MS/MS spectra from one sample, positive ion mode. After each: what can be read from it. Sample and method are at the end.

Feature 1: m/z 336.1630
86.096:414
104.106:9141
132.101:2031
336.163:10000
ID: The ion is best explained as C14H26NO8+. tR 0.9 min.

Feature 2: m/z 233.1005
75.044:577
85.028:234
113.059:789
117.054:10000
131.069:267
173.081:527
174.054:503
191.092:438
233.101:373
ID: Composition C10H17O6+; not identified further. Confidence 1.00. tR 2.4 min.
Annotated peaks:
m/z 75.044 C3H7O2+
m/z 113.059 C6H9O2+
m/z 117.054 C5H9O3+
m/z 173.081 C8H13O4+ loss of C2H4O2
m/z 233.101 C10H17O6+ precursor

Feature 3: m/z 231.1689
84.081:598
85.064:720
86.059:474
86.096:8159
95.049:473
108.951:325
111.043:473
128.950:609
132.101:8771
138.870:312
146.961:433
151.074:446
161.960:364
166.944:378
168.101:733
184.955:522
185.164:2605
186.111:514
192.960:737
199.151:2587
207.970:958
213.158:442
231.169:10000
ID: C11H23N2O3+; most likely C11H22N2O3 as [M+H]+. No structure assigned. Confidence 0.96. tR 1.7 min.
Annotated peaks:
m/z 84.081 C5H10N+
m/z 85.064 C5H9O+
m/z 86.059 C4H8NO+
m/z 86.096 C5H12N+
m/z 95.049 C6H7O+
m/z 111.043 C6H7O2+
m/z 132.101 C6H14NO2+ loss of C5H9NO
m/z 168.101 C9H14NO2+ loss of C2H9NO
m/z 185.164 C10H21N2O+ loss of CH2O2
m/z 186.111 C9H16NO3+ loss of C2H7N
m/z 213.158 C11H21N2O2+ loss of H2O
m/z 231.169 C11H23N2O3+ precursor

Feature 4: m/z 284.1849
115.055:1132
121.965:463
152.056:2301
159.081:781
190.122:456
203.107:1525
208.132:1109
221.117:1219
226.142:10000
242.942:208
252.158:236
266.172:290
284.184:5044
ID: Unknown. tR 1.1 min.

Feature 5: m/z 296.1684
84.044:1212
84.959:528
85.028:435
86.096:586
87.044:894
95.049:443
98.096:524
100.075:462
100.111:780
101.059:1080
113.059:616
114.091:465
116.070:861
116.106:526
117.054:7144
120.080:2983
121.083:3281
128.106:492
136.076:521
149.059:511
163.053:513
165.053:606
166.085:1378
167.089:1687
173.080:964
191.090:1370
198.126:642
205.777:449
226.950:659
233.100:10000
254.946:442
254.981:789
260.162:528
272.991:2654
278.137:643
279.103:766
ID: Composition C12H26NO7+; not identified further. Confidence 0.94. tR 2.7 min.
Annotated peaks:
m/z 85.028 C4H5O2+
m/z 87.044 C4H7O2+
m/z 95.049 C6H7O+
m/z 101.059 C5H9O2+
m/z 113.059 C6H9O2+
m/z 117.054 C5H9O3+
m/z 149.059 C9H9O2+
m/z 165.053 C9H9O3+
m/z 166.085 C9H12NO2+
m/z 191.090 C8H15O5+
m/z 233.100 C10H17O6+ loss of C2H9NO

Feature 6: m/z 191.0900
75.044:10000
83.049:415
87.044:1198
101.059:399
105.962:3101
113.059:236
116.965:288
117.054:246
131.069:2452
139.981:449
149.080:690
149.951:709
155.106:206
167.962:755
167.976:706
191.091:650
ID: Composition C8H15O5+; not identified further. May be an in-source fragment. Confidence 0.99. tR 2.7 min.
Annotated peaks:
m/z 75.044 C3H7O2+
m/z 83.049 C5H7O+
m/z 87.044 C4H7O2+
m/z 131.069 C6H11O3+ loss of C2H4O2
m/z 149.080 C6H13O4+ loss of C2H2O
m/z 191.091 C8H15O5+ precursor

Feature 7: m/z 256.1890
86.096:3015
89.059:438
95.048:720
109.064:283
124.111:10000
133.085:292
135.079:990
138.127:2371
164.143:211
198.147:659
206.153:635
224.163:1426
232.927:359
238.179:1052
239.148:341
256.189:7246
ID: Composition C14H26NO3+; not identified further. Confidence 0.99. tR 2.6 min.
Annotated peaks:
m/z 86.096 C5H12N+
m/z 95.048 C6H7O+
m/z 124.111 C8H14N+
m/z 135.079 C9H11O+
m/z 138.127 C9H16N+
m/z 198.147 C11H20NO2+ loss of C3H6O
m/z 206.153 C13H20NO+ loss of CH6O2
m/z 224.163 C13H22NO2+ loss of CH4O
m/z 238.179 C14H24NO2+ loss of H2O
m/z 256.189 C14H26NO3+ precursor

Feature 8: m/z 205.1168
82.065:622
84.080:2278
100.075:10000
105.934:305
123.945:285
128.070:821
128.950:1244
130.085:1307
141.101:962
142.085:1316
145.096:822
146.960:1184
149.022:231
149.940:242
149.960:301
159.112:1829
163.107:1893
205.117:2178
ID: C8H17N2O4+; most likely C8H16N2O4 as [M+H]+. No structure assigned. Confidence 0.99. tR 0.9 min.
Annotated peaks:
m/z 82.065 C5H8N+
m/z 84.080 C5H10N+
m/z 100.075 C5H10NO+
m/z 128.070 C6H10NO2+ loss of C2H7NO2
m/z 130.085 C6H12NO2+ loss of C2H5NO2
m/z 141.101 C7H13N2O+ loss of CH2O2 + H2O
m/z 142.085 C7H12NO2+ loss of CH5NO2
m/z 145.096 C6H13N2O2+ loss of C2H4O2
m/z 159.112 C7H15N2O2+ loss of CH2O2
m/z 163.107 C6H15N2O3+ loss of C2H2O
m/z 205.117 C8H17N2O4+ precursor
Structure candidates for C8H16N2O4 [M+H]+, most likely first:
N(6)-acetyl-N(6)-hydroxy-lysine, CC(=O)N(O)CCCCC(N)C(=O)O, p=0.34
something else, p=0.66

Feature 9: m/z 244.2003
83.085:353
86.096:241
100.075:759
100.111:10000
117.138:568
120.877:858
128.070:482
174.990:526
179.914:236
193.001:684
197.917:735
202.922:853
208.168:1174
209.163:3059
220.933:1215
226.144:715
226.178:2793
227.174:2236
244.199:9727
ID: C12H26N3O2+; most likely C12H25N3O2 as [M+H]+. No structure assigned. Confidence 0.95. tR 0.9 min.
Annotated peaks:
m/z 100.075 C5H10NO+
m/z 100.111 C6H14N+
m/z 117.138 C6H17N2+
m/z 128.070 C6H10NO2+
m/z 209.163 C12H21N2O+ loss of H2O + NH3
m/z 227.174 C12H23N2O2+ loss of NH3
m/z 244.199 C12H26N3O2+ precursor
Structure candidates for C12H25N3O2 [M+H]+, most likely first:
N'-(6-aminohexyl)hexanediamide, NCCCCCCNC(=O)CCCCC(N)=O, p=0.36
something else, p=0.64

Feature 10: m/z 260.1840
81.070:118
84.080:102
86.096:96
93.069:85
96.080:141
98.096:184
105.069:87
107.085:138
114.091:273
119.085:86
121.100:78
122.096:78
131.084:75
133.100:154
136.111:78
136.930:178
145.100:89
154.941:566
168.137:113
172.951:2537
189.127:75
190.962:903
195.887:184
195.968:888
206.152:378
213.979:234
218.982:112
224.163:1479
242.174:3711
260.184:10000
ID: Composition C13H26NO4+; not identified further. Confidence 1.00. tR 0.9 min.
Annotated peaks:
m/z 98.096 C6H12N+
m/z 114.091 C6H12NO+
m/z 133.100 C10H13+
m/z 206.152 C13H20NO+ loss of 3 H2O
m/z 224.163 C13H22NO2+ loss of 2 H2O
m/z 242.174 C13H24NO3+ loss of H2O
m/z 260.184 C13H26NO4+ precursor

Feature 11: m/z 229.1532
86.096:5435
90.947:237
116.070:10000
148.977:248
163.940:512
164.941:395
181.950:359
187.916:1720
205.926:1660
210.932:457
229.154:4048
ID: C11H21N2O3+; most likely C11H20N2O3 as [M+H]+. No structure assigned. Confidence 0.99. tR 1.4 min.
Annotated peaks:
m/z 86.096 C5H12N+
m/z 116.070 C5H10NO2+
m/z 229.154 C11H21N2O3+ precursor
Structure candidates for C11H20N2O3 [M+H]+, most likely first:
Leucylproline, CC(C)CC(N)C(=O)N1CCCC1C(=O)O, p=0.36
H-Ile-Pro-OH, CCC(C)C(N)C(=O)N1CCCC1C(=O)O, p=0.15
something else, p=0.49

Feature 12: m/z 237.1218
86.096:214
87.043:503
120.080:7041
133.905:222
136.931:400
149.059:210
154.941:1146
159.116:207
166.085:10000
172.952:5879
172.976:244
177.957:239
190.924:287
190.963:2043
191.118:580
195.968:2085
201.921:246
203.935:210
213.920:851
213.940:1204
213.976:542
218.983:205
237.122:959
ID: C12H17N2O3+; most likely C12H16N2O3 as [M+H]+. No structure assigned. Class: Carboxylic acids and derivatives. Confidence 0.99. tR 1.7 min.
Annotated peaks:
m/z 87.043 C4H7O2+
m/z 120.080 C8H10N+
m/z 166.085 C9H12NO2+ loss of C3H5NO
m/z 237.122 C12H17N2O3+ precursor
Structure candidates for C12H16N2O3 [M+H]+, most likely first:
Ala-phe, CC(N)C(=O)NC(Cc1ccccc1)C(=O)O, p=0.15
something else, p=0.85

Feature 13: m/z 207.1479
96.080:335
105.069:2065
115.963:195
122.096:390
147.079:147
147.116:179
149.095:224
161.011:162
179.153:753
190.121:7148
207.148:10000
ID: C12H19N2O+; most likely C12H18N2O as [M+H]+. No structure assigned. Confidence 0.92. tR 2.4 min.
Annotated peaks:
m/z 96.080 C6H10N+
m/z 105.069 C8H9+
m/z 122.096 C8H12N+ loss of C4H7NO
m/z 179.153 C11H19N2+ loss of CO
m/z 190.121 C12H16NO+ loss of NH3
m/z 207.148 C12H19N2O+ precursor
Structure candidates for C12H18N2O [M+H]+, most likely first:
4-amino-N-(2-phenylethyl)butanamide, NCCCC(=O)NCCc1ccccc1, p=0.22
something else, p=0.78

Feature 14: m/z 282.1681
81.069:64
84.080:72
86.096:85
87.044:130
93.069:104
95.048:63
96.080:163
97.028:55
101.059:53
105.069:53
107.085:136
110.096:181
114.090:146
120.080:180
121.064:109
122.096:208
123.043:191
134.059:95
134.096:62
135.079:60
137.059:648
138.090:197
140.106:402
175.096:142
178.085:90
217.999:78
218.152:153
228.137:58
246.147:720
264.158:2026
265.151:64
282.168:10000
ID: C15H24NO4+; most likely C15H23NO4 as [M+H]+. No structure assigned. Confidence 0.91. tR 2.7 min.
Annotated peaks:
m/z 86.096 C5H12N+
m/z 87.044 C4H7O2+
m/z 93.069 C7H9+
m/z 96.080 C6H10N+
m/z 107.085 C8H11+
m/z 110.096 C7H12N+
m/z 114.090 C6H12NO+
m/z 120.080 C8H10N+
m/z 121.064 C8H9O+
m/z 122.096 C8H12N+
m/z 123.043 C7H7O2+
m/z 134.059 C8H8NO+
m/z 137.059 C8H9O2+
m/z 138.090 C8H12NO+
m/z 140.106 C8H14NO+
m/z 175.096 C8H15O4+
m/z 178.085 C10H12NO2+
m/z 218.152 C14H20NO+ loss of CH2O2 + H2O
m/z 246.147 C15H20NO2+ loss of 2 H2O
m/z 264.158 C15H22NO3+ loss of H2O
m/z 282.168 C15H24NO4+ precursor

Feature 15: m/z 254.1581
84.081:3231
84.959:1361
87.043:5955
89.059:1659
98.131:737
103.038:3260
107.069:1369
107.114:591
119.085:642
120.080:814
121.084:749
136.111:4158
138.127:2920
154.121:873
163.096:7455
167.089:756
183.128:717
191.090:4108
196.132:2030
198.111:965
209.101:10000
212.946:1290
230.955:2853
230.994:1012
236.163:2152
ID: Composition C10H24NO6+; not identified further. Confidence 0.98. tR 1.6 min.
Annotated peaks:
m/z 87.043 C4H7O2+
m/z 89.059 C4H9O2+
m/z 103.038 C4H7O3+
m/z 107.069 C4H11O3+
m/z 119.085 C9H11+
m/z 154.121 C9H16NO+
m/z 163.096 C7H15O4+ loss of C3H9NO2
m/z 191.090 C8H15O5+ loss of C2H9NO
m/z 209.101 C8H17O6+ loss of C2H7N

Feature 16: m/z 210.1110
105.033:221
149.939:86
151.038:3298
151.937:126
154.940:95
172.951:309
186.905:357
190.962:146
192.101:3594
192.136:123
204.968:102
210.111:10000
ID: Composition C11H16NO3+; not identified further. Confidence 1.00. tR 0.9 min.
Annotated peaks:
m/z 105.033 C7H5O+
m/z 151.038 C8H7O3+ loss of C3H9N
m/z 192.101 C11H14NO2+ loss of H2O
m/z 210.111 C11H16NO3+ precursor

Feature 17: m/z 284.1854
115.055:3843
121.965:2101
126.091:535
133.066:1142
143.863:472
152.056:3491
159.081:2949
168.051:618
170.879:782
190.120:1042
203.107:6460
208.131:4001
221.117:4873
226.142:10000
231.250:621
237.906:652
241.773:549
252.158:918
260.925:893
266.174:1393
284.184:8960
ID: Unassigned. tR 1.2 min.

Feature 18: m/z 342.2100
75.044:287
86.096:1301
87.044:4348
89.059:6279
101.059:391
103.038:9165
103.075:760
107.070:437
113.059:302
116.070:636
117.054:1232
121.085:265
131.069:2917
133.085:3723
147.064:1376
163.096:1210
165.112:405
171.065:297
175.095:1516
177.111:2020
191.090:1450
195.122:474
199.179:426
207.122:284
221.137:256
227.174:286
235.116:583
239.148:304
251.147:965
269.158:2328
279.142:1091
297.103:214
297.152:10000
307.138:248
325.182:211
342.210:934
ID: Composition C14H32NO8+; not identified further. Confidence 0.98. tR 2.8 min.
Annotated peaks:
m/z 87.044 C4H7O2+
m/z 89.059 C4H9O2+
m/z 103.038 C4H7O3+
m/z 103.075 C5H11O2+
m/z 107.070 C4H11O3+
m/z 117.054 C5H9O3+
m/z 131.069 C6H11O3+
m/z 133.085 C6H13O3+
m/z 147.064 C6H11O4+
m/z 163.096 C7H15O4+
m/z 165.112 C7H17O4+
m/z 175.095 C8H15O4+
m/z 177.111 C8H17O4+
m/z 195.122 C8H19O5+
m/z 251.147 C11H23O6+ loss of C3H9NO2
m/z 269.158 C11H25O7+ loss of C3H7NO
m/z 279.142 C12H23O7+ loss of C2H9NO
m/z 297.152 C12H25O8+ loss of C2H7N
m/z 342.210 C14H32NO8+ precursor

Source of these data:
Source given for the study: environmental samples
MS platform: Q Exactive
Study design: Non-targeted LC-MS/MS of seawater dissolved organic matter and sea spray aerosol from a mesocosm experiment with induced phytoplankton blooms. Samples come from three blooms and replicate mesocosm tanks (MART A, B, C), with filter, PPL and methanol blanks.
Time: time point A
Bloom: 2
Material: sea spray aerosol
Setting: BEAST 2018 mesocosm experiment
Project: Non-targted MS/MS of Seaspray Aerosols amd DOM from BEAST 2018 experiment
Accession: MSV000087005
